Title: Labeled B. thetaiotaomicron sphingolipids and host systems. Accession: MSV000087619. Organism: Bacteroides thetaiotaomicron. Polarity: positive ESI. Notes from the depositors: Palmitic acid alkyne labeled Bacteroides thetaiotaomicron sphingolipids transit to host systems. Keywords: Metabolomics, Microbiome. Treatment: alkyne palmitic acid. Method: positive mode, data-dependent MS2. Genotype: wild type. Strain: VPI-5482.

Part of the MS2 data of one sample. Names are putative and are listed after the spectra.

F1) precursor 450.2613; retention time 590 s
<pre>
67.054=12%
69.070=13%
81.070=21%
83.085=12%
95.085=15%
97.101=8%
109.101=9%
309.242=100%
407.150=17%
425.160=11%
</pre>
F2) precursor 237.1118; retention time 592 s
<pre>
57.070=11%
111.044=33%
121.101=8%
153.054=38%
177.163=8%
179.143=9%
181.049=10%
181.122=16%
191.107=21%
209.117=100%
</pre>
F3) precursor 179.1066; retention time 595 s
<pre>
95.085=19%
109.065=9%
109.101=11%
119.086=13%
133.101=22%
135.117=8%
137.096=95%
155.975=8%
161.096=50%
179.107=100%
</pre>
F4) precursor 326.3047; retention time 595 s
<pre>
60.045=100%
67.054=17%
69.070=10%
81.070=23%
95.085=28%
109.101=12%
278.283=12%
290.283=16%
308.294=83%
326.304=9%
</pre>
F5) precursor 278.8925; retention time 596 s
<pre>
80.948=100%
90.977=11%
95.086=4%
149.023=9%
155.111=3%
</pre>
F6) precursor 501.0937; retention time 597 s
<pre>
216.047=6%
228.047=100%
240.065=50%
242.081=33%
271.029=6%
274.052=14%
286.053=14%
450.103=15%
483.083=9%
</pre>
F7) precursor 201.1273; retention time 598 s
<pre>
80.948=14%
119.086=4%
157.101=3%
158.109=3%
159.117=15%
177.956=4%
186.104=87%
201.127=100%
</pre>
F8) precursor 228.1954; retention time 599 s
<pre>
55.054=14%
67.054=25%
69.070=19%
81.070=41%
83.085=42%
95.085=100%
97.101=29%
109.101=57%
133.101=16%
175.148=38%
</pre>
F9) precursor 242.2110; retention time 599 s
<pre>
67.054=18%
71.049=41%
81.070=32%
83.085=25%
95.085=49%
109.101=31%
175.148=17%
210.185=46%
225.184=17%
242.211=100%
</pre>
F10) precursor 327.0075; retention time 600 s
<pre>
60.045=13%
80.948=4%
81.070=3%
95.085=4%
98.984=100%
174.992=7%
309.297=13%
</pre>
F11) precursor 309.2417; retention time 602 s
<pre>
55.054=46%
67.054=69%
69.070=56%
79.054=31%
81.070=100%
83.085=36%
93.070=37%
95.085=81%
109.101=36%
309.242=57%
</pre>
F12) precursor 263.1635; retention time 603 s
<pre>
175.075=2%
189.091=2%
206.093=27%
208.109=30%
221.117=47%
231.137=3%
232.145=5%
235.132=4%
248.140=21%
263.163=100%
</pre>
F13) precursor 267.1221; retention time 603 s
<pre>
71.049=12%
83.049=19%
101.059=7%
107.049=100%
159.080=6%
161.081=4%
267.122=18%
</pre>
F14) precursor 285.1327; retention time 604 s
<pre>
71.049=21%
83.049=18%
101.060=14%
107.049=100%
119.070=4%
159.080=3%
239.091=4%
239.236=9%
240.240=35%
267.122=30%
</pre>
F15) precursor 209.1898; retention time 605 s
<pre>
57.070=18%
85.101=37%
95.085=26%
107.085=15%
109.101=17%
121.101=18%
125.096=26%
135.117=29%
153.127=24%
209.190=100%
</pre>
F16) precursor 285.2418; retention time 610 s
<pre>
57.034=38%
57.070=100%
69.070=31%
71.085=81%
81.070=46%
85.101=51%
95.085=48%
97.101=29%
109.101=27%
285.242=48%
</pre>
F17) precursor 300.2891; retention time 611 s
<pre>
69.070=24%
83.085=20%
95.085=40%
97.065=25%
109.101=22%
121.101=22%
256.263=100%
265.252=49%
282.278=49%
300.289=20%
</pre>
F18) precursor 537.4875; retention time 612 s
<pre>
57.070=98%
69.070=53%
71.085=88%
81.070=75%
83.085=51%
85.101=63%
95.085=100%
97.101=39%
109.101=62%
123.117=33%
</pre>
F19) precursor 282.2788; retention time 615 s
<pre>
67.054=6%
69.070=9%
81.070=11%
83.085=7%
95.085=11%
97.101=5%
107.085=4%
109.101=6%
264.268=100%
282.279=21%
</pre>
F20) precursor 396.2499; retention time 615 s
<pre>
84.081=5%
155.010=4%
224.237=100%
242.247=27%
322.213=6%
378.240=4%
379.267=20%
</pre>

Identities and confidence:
F1 (450.2613): Lipid: LPE 16:2 (C21H40NO7P, [M+H]+). Double-bond position and branching are not determined.
Peak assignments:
- 67.054: C5H7+
- 69.070: C5H9+
- 81.070: C6H9+
- 83.085: C6H11+
- 95.085: C7H11+
- 97.101: C7H13+
- 109.101: C8H13+
- 309.242: C19H33O3+
F2 (237.1118): The ion is C13H17O4+.
Peak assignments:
- 57.070: C4H9+
- 111.044: C6H7O2+
- 121.101: C9H13+
- 153.054: C8H9O3+ (loss of C5H8O)
- 181.049: C9H9O4+ (loss of C4H8)
- 181.122: C11H17O2+ (loss of C2O2)
- 191.107: C12H15O2+ (loss of CH2O2)
- 209.117: C12H17O3+ (loss of CO)
F3 (179.1066): The ion is C11H15O2+. Likely class: Organooxygen compounds.
Peak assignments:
- 95.085: C7H11+ (loss of C4H4O2)
- 109.065: C7H9O+ (loss of C4H6O)
- 109.101: C8H13+ (loss of C3H2O2)
- 119.086: C9H11+ (loss of C2H4O2)
- 133.101: C10H13+ (loss of CH2O2)
- 135.117: C10H15+ (loss of CO2)
- 137.096: C9H13O+ (loss of C2H2O)
- 161.096: C11H13O+ (loss of H2O)
- 179.107: C11H15O2+ (precursor)
F4 (326.3047): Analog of Cer 20:0;O3; mass difference -34.0055, -H2O2. So [M+H]+ of C20H39NO2. The scaffold is a hypothesis.
Peak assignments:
- 60.045: C2H6NO+
- 67.054: C5H7+
- 69.070: C5H9+
- 81.070: C6H9+
- 95.085: C7H11+
- 109.101: C8H13+
- 290.283: C20H36N+ (loss of 2 H2O)
- 308.294: C20H38NO+ (loss of H2O)
- 326.304: C20H40NO2+ (precursor)
F5 (278.8925): No confident match or formula.
F6 (501.0937): Ion C16H18FN8O8S+; neutral C16H17FN8O8S, RDBE 12; structure open.
Peak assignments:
- 450.103: C16H15FN8O7+•
- 483.083: C16H16FN8O7S+ (loss of H2O)
F7 (201.1273): The ion is C14H17O+.
Peak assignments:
- 119.086: C9H11+ (loss of C5H6O)
- 159.117: C12H15+ (loss of C2H2O)
- 186.104: C13H14O+•
- 201.127: C14H17O+ (precursor)
Chance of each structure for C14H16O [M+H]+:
- 4,4,6,7-tetramethylnaphthalen-1-one, Cc1cc2c(cc1C)C(C)(C)C=CC2=O, p=0.16
- 2,4,6,7-tetramethylnaphthalen-1-ol, Cc1cc2c(C)cc(C)c(O)c2cc1C, p=0.06
- 2,3,6,8-tetramethylnaphthalen-1-ol, Cc1cc(C)c2c(O)c(C)c(C)cc2c1, p=0.04
- other, p=0.74
F8 (228.1954): The ion is C13H26NO2+. Likely class: Fatty Acyls.
Peak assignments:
- 55.054: C4H7+
- 67.054: C5H7+
- 69.070: C5H9+
- 81.070: C6H9+
- 83.085: C6H11+
- 95.085: C7H11+
- 97.101: C7H13+
- 109.101: C8H13+
- 133.101: C10H13+ (loss of C3H13NO2)
- 175.148: C13H19+ (loss of 2 H2O + NH3)
F9 (242.2110): The ion is C14H28NO2+.
Peak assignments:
- 67.054: C5H7+
- 71.049: C4H7O+
- 81.070: C6H9+
- 83.085: C6H11+
- 95.085: C7H11+
- 109.101: C8H13+
- 175.148: C13H19+ (loss of CH9NO2)
- 210.185: C13H24NO+ (loss of CH4O)
- 225.184: C14H25O2+ (loss of NH3)
- 242.211: C14H28NO2+ (precursor)
F10 (327.0075): The ion is C9H19Cl3O4P+. Likely class: Organic phosphoric acids and derivatives.
Chance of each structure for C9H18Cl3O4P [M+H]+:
- Tris(1-chloro-2-propyl)phosphate, CC(CCl)OP(=O)(OC(C)CCl)OC(C)CCl, p=0.28
- bis(1-chloropropan-2-yl) 2-chloropropyl phosphate, CC(Cl)COP(=O)(OC(C)CCl)OC(C)CCl, p=0.05
- Tris(2-chloropropyl) phosphate, CC(Cl)COP(=O)(OCC(C)Cl)OCC(C)Cl, p=0.04
- other, p=0.63
F11 (309.2417): The ion is C19H33O3+. May be an in-source fragment.
Peak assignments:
- 55.054: C4H7+
- 67.054: C5H7+
- 69.070: C5H9+
- 79.054: C6H7+
- 81.070: C6H9+
- 83.085: C6H11+
- 93.070: C7H9+
- 95.085: C7H11+
- 109.101: C8H13+
- 309.242: C19H33O3+ (precursor)
F12 (263.1635): The ion is C16H23O3+.
Peak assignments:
- 175.075: C11H11O2+ (loss of C5H12O)
- 189.091: C12H13O2+ (loss of C4H10O)
- 206.093: C12H14O3+•
- 208.109: C12H16O3+•
- 221.117: C13H17O3+ (loss of C3H6)
- 231.137: C15H19O2+ (loss of CH4O)
- 232.145: C15H20O2+•
- 235.132: C14H19O3+ (loss of C2H4)
- 248.140: C15H20O3+•
- 263.163: C16H23O3+ (precursor)
F13 (267.1221): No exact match. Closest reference: Phomopsolid B, CC=C(C)C(=O)OC1C=CC(=O)OC1C=CC(O)C(C)O ([M+H-H2O]+ 279.1227), shifted by -12.0000 (-C). Ion formula C14H19O5+. The link is tentative. May be an in-source fragment of F14.
Peak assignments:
- 71.049: C4H7O+
- 83.049: C5H7O+
- 101.059: C5H9O2+
- 107.049: C7H7O+
- 267.122: C14H19O5+ (precursor)
F14 (285.1327): Ion C14H21O6+, likely [M+H]+ of C14H20O6; structure open. Likely class: Fatty Acyls.
Peak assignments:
- 71.049: C4H7O+
- 83.049: C5H7O+
- 101.060: C5H9O2+
- 107.049: C7H7O+
- 119.070: C5H11O3+
- 267.122: C14H19O5+ (loss of H2O)
Chance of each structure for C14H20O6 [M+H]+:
- O=C(CCc1ccc(O)cc1)OCC(CO)(CO)CO (in silico), p=0.18
- other, p=0.82
F15 (209.1898): The ion is C14H25O+.
Peak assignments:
- 57.070: C4H9+
- 85.101: C6H13+
- 95.085: C7H11+
- 107.085: C8H11+
- 109.101: C8H13+
- 121.101: C9H13+ (loss of C5H12O)
- 125.096: C8H13O+ (loss of C6H12)
- 135.117: C10H15+ (loss of C4H10O)
- 153.127: C10H17O+ (loss of C4H8)
- 209.190: C14H25O+ (precursor)
F16 (285.2418): The ion is C17H33O3+. Likely class: Glycerolipids. May be an in-source fragment.
Peak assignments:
- 57.034: C3H5O+
- 57.070: C4H9+
- 69.070: C5H9+
- 71.085: C5H11+
- 81.070: C6H9+
- 85.101: C6H13+
- 95.085: C7H11+
- 97.101: C7H13+
- 109.101: C8H13+
- 285.242: C17H33O3+ (precursor)
F17 (300.2891): The ion is C18H38NO2+.
Peak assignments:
- 69.070: C5H9+
- 83.085: C6H11+
- 95.085: C7H11+
- 97.065: C6H9O+
- 109.101: C8H13+
- 121.101: C9H13+
- 256.263: C16H34NO+ (loss of C2H4O)
- 265.252: C18H33O+ (loss of H2O + NH3)
- 282.278: C18H36NO+ (loss of H2O)
- 300.289: C18H38NO2+ (precursor)
F18 (537.4875): The ion is C34H65O4+. Likely class: Glycerolipids.
Peak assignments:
- 57.070: C4H9+
- 69.070: C5H9+
- 71.085: C5H11+
- 81.070: C6H9+
- 83.085: C6H11+
- 85.101: C6H13+
- 95.085: C7H11+
- 97.101: C7H13+
- 109.101: C8H13+
- 123.117: C9H15+
F19 (282.2788): Ion C18H36NO+, likely [M+H]+ of C18H35NO; structure open.
Peak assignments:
- 67.054: C5H7+
- 69.070: C5H9+
- 81.070: C6H9+
- 83.085: C6H11+
- 95.085: C7H11+
- 97.101: C7H13+
- 109.101: C8H13+
- 264.268: C18H34N+ (loss of H2O)
- 282.279: C18H36NO+ (precursor)
F20 (396.2499): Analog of LPE O-16:1; mass difference -42.0470, -C3H6. That gives C18H38NO6P ([M+H]+). Reads as C3H6 fewer (shorter chain). The link is tentative.
Peak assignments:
- 84.081: C5H10N+
- 155.010: C3H8O5P+
- 224.237: C15H30N+
- 242.247: C15H32NO+
- 322.213: C15H33NO4P+ (loss of C3H6O2)
- 378.240: C18H37NO5P+ (loss of H2O)
